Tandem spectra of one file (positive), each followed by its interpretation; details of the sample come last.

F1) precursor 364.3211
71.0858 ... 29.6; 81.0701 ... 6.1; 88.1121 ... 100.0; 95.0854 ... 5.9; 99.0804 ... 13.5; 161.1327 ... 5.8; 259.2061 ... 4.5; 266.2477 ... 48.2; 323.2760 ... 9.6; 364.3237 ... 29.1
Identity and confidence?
Composition C23H42NO2+; not identified further. Confidence 0.97. It comes off at 7.3 min.
Assigned peaks: 364.3237 = C23H42NO2+ (precursor); 266.2477 = C17H32NO+; 161.1327 = C12H17+; 99.0804 = C6H11O+; 95.0854 = C7H11+; 88.1121 = C5H14N+; 81.0701 = C6H9+; 71.0858 = C5H11+

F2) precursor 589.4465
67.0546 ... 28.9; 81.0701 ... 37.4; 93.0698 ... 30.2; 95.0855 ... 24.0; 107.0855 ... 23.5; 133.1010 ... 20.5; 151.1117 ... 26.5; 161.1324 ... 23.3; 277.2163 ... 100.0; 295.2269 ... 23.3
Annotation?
Composition C36H61O6+; not identified further. Confidence 0.99. It comes off at 7.8 min.
Assigned peaks: 295.2269 = C18H31O3+; 277.2163 = C18H29O2+; 161.1324 = C12H17+; 151.1117 = C10H15O+; 133.1010 = C10H13+; 107.0855 = C8H11+; 95.0855 = C7H11+; 93.0698 = C7H9+; 81.0701 = C6H9+; 67.0546 = C5H7+

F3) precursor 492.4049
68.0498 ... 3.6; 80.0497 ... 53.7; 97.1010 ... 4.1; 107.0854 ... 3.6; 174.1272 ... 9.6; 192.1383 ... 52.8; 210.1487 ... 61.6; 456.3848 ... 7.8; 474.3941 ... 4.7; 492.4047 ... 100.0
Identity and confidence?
Best ion formula, uncertain: C30H54NO4+. Confidence 0.83. It comes off at 8.5 min.
Assigned peaks: 492.4047 = C30H54NO4+ (precursor); 474.3941 = C30H52NO3+; 456.3848 = C30H50NO2+; 210.1487 = C12H20NO2+; 192.1383 = C12H18NO+; 174.1272 = C12H16N+; 107.0854 = C8H11+; 97.1010 = C7H13+; 80.0497 = C5H6N+; 68.0498 = C4H6N+

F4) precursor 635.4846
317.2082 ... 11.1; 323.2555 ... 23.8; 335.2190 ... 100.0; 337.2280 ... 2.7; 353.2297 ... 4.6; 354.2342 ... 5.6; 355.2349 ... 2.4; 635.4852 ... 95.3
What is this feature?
No confident match or formula. It comes off at 8.1 min.

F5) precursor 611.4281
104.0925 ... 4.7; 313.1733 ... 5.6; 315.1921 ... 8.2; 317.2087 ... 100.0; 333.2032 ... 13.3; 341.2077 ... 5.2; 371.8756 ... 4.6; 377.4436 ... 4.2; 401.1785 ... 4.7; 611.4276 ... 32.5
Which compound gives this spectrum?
Not annotated. It comes off at 8.5 min.

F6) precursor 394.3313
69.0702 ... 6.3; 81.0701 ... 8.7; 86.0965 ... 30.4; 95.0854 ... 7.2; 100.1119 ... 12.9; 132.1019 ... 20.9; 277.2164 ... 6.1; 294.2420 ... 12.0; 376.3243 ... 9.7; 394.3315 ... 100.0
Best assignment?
Composition C24H44NO3+; not identified further. Confidence 0.99. It comes off at 7.9 min.
Assigned peaks: 394.3315 = C24H44NO3+ (precursor); 294.2420 = C18H32NO2+; 277.2164 = C18H29O2+; 132.1019 = C6H14NO2+; 100.1119 = C6H14N+; 95.0854 = C7H11+; 86.0965 = C5H12N+; 81.0701 = C6H9+; 69.0702 = C5H9+

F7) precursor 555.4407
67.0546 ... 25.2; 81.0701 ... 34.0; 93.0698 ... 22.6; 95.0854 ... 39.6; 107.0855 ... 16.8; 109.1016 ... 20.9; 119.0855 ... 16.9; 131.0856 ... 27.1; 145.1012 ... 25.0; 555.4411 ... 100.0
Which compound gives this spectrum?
Composition C36H59O4+; not identified further. Confidence 0.97. It comes off at 7.5 min.
Assigned peaks: 555.4411 = C36H59O4+ (precursor); 145.1012 = C11H13+; 131.0856 = C10H11+; 119.0855 = C9H11+; 109.1016 = C8H13+; 107.0855 = C8H11+; 95.0854 = C7H11+; 93.0698 = C7H9+; 81.0701 = C6H9+; 67.0546 = C5H7+

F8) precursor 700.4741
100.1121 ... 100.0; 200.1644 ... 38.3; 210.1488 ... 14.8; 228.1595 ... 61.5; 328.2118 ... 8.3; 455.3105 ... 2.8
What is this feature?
Composition C36H66N3O10+; not identified further. Class: Peptidomimetics. Confidence 0.99. It comes off at 7.2 min.
Assigned peaks: 328.2118 = C17H30NO5+; 228.1595 = C12H22NO3+; 210.1488 = C12H20NO2+; 200.1644 = C11H22NO2+; 100.1121 = C6H14N+

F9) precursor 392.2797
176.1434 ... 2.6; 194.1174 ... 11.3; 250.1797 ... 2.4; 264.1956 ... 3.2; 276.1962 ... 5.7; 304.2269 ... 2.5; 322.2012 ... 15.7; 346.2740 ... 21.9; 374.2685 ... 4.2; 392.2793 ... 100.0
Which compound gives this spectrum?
Composition C23H38NO4+; not identified further. Confidence 1.00. It comes off at 7.3 min.
Assigned peaks: 392.2793 = C23H38NO4+ (precursor); 374.2685 = C23H36NO3+; 346.2740 = C22H36NO2+; 322.2012 = C18H28NO4+; 304.2269 = C19H30NO2+; 276.1962 = C17H26NO2+; 264.1956 = C16H26NO2+; 250.1797 = C15H24NO2+; 194.1174 = C11H16NO2+; 176.1434 = C12H18N+

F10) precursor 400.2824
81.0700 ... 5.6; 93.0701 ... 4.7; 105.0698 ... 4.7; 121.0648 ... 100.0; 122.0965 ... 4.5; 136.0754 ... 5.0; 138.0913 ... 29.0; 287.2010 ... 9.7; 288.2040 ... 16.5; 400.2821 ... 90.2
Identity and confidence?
Composition C23H39NNaO3+; not identified further. Another ion of the same compound would help confirm this. Confidence 0.97. It comes off at 7.7 min.
Assigned peaks: 400.2821 = C23H39NNaO3+ (precursor); 287.2010 = C19H27O2+; 138.0913 = C8H12NO+; 136.0754 = C8H10NO+; 122.0965 = C8H12N+; 121.0648 = C8H9O+; 105.0698 = C8H9+; 93.0701 = C7H9+; 81.0700 = C6H9+

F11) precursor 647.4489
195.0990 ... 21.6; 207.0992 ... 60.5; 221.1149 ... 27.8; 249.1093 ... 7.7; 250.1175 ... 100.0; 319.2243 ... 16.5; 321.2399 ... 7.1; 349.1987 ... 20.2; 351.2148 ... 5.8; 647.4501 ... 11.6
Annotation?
Ion C36H64NaO8+, likely [M+Na]+ of C36H64O8; structure open. Class: Fatty Acyls. Confidence 0.92. It comes off at 8.3 min.
Assigned peaks: 647.4501 = C36H64NaO8+ (precursor); 351.2148 = C18H32NaO5+; 349.1987 = C18H30NaO5+; 321.2399 = C18H34NaO3+; 319.2243 = C18H32NaO3+; 249.1093 = C12H18NaO4+; 221.1149 = C11H18NaO3+; 207.0992 = C10H16NaO3+; 195.0990 = C9H16NaO3+

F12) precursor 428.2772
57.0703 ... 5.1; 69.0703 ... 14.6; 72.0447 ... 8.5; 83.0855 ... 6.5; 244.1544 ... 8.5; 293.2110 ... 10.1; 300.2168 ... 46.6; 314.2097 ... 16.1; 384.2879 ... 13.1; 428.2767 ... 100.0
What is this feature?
Composition C24H39NNaO4+; not identified further. Another ion of the same compound would help confirm this. Confidence 0.95. It comes off at 7.5 min.
Assigned peaks: 428.2767 = C24H39NNaO4+ (precursor); 384.2879 = C23H39NNaO2+; 314.2097 = C18H29NNaO2+; 300.2168 = C16H30NO4+; 293.2110 = C18H29O3+; 244.1544 = C12H22NO4+; 83.0855 = C6H11+; 72.0447 = C3H6NO+; 69.0703 = C5H9+; 57.0703 = C4H9+

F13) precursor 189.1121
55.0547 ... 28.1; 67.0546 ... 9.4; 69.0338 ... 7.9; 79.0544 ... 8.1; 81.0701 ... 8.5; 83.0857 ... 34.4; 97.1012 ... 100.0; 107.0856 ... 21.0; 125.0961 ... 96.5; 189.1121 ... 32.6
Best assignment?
Ion C9H17O4+, likely [M+H]+ of C9H16O4; structure open. Class: Fatty Acyls. Confidence 0.98. It comes off at 8.0 min.
Assigned peaks: 189.1121 = C9H17O4+ (precursor); 125.0961 = C8H13O+; 107.0856 = C8H11+; 97.1012 = C7H13+; 83.0857 = C6H11+; 81.0701 = C6H9+; 79.0544 = C6H7+; 69.0338 = C4H5O+; 67.0546 = C5H7+; 55.0547 = C4H7+
Ranked candidates for C9H16O4 [M+H]+: 0.26 Azelaic acid, O=C(O)CCCCCCCC(=O)O; 0.03 3-ethylheptanedioic acid, CCC(CCCC(=O)O)CC(=O)O; 0.03 3,4-dimethylheptanedioic acid, CC(CCC(=O)O)C(C)CC(=O)O; 0.68 not listed

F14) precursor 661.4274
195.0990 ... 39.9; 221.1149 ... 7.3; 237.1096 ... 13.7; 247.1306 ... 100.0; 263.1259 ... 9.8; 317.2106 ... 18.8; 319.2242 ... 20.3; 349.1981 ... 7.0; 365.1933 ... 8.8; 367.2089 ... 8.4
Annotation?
Unassigned. It comes off at 7.8 min.

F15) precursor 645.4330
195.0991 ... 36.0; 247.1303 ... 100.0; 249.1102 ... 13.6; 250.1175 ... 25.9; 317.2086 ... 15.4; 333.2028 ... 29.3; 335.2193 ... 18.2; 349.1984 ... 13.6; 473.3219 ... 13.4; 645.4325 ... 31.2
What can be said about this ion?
Ion C36H62NaO8+, likely [M+Na]+ of C36H62O8; structure open. Confidence 0.91. It comes off at 7.9 min.
Assigned peaks: 645.4325 = C36H62NaO8+ (precursor); 349.1984 = C18H30NaO5+; 335.2193 = C18H32NaO4+; 333.2028 = C18H30NaO4+; 317.2086 = C18H30NaO3+; 249.1102 = C12H18NaO4+; 247.1303 = C13H20NaO3+; 195.0991 = C9H16NaO3+

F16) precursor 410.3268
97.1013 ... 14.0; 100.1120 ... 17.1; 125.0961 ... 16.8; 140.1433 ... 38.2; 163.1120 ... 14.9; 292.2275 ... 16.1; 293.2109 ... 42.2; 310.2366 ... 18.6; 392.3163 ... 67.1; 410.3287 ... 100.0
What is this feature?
Composition C24H44NO4+; not identified further. Confidence 0.96. It comes off at 7.3 min.
Assigned peaks: 410.3287 = C24H44NO4+ (precursor); 392.3163 = C24H42NO3+; 293.2109 = C18H29O3+; 292.2275 = C18H30NO2+; 163.1120 = C11H15O+; 140.1433 = C9H18N+; 125.0961 = C8H13O+; 100.1120 = C6H14N+; 97.1013 = C7H13+

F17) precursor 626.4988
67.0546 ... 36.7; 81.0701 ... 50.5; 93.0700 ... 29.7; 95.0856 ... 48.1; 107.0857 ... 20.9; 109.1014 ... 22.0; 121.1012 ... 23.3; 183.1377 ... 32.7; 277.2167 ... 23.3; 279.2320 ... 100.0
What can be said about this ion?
Ion C36H68NO7+, likely [M+NH4]+ of C36H64O7; structure open. Confidence 0.90. It comes off at 8.4 min.
Assigned peaks: 279.2320 = C18H31O2+; 277.2167 = C18H29O2+; 183.1377 = C11H19O2+; 109.1014 = C8H13+; 107.0857 = C8H11+; 95.0856 = C7H11+; 93.0700 = C7H9+; 81.0701 = C6H9+; 67.0546 = C5H7+

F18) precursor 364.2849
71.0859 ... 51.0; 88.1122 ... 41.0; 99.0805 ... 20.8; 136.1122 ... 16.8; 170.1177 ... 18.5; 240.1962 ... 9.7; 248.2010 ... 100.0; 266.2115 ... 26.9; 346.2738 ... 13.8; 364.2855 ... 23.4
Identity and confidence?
Composition C22H38NO3+; not identified further. Confidence 0.97. It comes off at 7.4 min.
Assigned peaks: 364.2855 = C22H38NO3+ (precursor); 346.2738 = C22H36NO2+; 266.2115 = C16H28NO2+; 248.2010 = C16H26NO+; 240.1962 = C14H26NO2+; 170.1177 = C9H16NO2+; 136.1122 = C9H14N+; 99.0805 = C6H11O+; 88.1122 = C5H14N+; 71.0859 = C5H11+

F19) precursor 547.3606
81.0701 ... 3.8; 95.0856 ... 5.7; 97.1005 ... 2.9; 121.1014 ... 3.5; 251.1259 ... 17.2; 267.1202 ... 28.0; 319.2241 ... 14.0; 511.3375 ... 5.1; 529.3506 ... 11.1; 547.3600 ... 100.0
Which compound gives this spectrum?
Ion C30H52NaO7+, likely [M+Na]+ of C30H52O7; structure open. Confidence 0.97. It comes off at 7.6 min.
Assigned peaks: 547.3600 = C30H52NaO7+ (precursor); 529.3506 = C30H50NaO6+; 319.2241 = C18H32NaO3+; 267.1202 = C12H20NaO5+; 251.1259 = C12H20NaO4+; 97.1005 = C7H13+; 95.0856 = C7H11+; 81.0701 = C6H9+

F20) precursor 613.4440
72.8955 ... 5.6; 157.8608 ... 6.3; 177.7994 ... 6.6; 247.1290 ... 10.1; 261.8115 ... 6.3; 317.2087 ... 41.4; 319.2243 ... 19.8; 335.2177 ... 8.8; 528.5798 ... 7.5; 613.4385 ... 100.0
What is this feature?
No annotation. It comes off at 8.3 min.

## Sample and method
Source given for the study: environmental samples
Instrument: Q Exactive
Method: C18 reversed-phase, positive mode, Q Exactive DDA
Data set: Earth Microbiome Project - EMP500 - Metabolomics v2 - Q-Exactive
